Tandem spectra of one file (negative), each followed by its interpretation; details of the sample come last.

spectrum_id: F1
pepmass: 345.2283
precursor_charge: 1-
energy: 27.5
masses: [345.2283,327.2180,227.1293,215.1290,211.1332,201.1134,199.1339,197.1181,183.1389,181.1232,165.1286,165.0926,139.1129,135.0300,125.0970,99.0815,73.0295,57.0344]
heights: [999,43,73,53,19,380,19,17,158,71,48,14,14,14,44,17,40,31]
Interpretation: Ion C18H33O6-, likely [M-H]- of C18H34O6; structure open. Likely class: Fatty Acyls.

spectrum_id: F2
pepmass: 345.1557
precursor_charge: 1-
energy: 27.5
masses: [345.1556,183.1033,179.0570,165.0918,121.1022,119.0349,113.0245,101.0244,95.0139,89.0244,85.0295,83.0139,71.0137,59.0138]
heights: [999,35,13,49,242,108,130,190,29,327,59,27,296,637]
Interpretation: Assigned ions: 121.1022 C9H13-, 89.0244 C3H5O3-, 71.0137 C3H3O2-, 59.0138 C2H3O2-. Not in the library, but it fragments like 12:4+3O fatty acyl hexoside (O=C(O)CC1CCC(=O)C1CC=CCCOC1OC(CO)C(O)C(O)C1O) offset by -42.0106 = -C2H2O. So [M-H]- of C16H26O8. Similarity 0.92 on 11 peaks.

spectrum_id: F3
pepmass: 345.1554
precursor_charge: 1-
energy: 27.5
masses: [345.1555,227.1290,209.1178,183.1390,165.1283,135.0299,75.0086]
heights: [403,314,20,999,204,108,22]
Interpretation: Main product ions: 227.1290 C12H19O4-, 183.1390 C11H19O2-, 165.1283 C11H17O-, 135.0299 C4H7O5-. Ion C16H25O8-, likely [M-H]- of C16H26O8; structure open.

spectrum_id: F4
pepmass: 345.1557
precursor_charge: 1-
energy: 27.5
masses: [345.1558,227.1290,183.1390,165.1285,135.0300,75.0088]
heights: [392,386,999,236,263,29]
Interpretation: Ion C16H25O8-, likely [M-H]- of C16H26O8; structure open.

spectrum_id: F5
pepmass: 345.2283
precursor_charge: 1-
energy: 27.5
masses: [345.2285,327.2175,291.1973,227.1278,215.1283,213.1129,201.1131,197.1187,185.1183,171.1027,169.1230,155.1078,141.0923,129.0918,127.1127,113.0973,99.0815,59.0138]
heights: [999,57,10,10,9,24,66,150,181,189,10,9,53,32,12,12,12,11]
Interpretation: Fragments: 327.2175 C18H31O5-, 201.1131 C10H17O4-, 197.1187 C11H17O3-, 185.1183 C10H17O3-, 171.1027 C9H15O3-, 141.0923 C8H13O2-. Ion C18H33O6-, likely [M-H]- of C18H34O6; structure open.
Possible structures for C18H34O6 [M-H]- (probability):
- CCCCCC(O)C(O)C1OC1C(O)CCCCCCCC(=O)O 0.19
- something else 0.81

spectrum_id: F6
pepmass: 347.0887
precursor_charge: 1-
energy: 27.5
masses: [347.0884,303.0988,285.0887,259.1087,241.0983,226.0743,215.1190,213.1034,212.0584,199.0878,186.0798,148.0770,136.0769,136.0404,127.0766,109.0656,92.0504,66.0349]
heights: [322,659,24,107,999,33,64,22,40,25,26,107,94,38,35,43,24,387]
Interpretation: Main product ions: 303.0988 C15H15N2O5-, 259.1087 C14H15N2O3-, 241.0983 C14H13N2O2-, 148.0770 C9H10NO-, 136.0769 C8H10NO-, 66.0349 C4H4N-. Ion C16H15N2O7-, likely [M-H]- of C16H16N2O7; structure open.

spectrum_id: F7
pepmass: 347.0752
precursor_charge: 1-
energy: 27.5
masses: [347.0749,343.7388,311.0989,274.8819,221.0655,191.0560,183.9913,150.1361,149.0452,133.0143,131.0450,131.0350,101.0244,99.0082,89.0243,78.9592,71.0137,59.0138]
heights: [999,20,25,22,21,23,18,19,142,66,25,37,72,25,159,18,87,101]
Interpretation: Fragment formulas: 149.0452 C5H9O5-, 133.0143 C4H5O5-, 101.0244 C4H5O3-, 89.0243 C3H5O3-, 71.0137 C3H3O2-, 59.0138 C2H3O2-. Ion C11H20ClO10-, likely [M+Cl]- of C11H20O10; structure open. Likely class: Organooxygen compounds.
Possible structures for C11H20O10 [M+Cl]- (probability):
- Vicianose, OC1COC(OCC2OC(O)C(O)C(O)C2O)C(O)C1O 0.30
- sambubiose, OCC1OC(O)C(OC2OCC(O)C(O)C2O)C(O)C1O 0.06
- beta-Xylf-(1->6)-Glcp, OCC1OC(OCC2OC(O)C(O)C(O)C2O)C(O)C1O 0.05
- OCC1OC(OC2OCC(O)(CO)C2O)C(O)C(O)C1O 0.04
- OCC1(O)COC(OCC2OC(O)C(O)C(O)C2O)C1O 0.04
- something else 0.51

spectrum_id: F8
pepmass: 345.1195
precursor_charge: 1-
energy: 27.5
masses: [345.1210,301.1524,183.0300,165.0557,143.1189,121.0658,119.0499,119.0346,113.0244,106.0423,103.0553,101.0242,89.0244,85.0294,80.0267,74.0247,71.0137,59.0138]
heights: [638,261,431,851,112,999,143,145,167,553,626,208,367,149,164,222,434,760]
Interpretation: Fragment formulas: 165.0557 C9H9O3-, 121.0658 C8H9O-. Ion C15H21O9-, likely [M-H]- of C15H22O9; structure open.
Possible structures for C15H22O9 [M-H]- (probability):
- aucubin, OCC1=CC(O)C2C=COC(OC3OC(CO)C(O)C(O)C3O)C12 0.21
- 8-epi-Grandifloric acid, O=C(O)C1CCC2C=COC(OC3OC(CO)C(O)C(O)C3O)C21 0.12
- something else 0.67

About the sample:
Species named by the depositors: Astragalus membranaceus
Mass spectrometer: Q Exactive
Project: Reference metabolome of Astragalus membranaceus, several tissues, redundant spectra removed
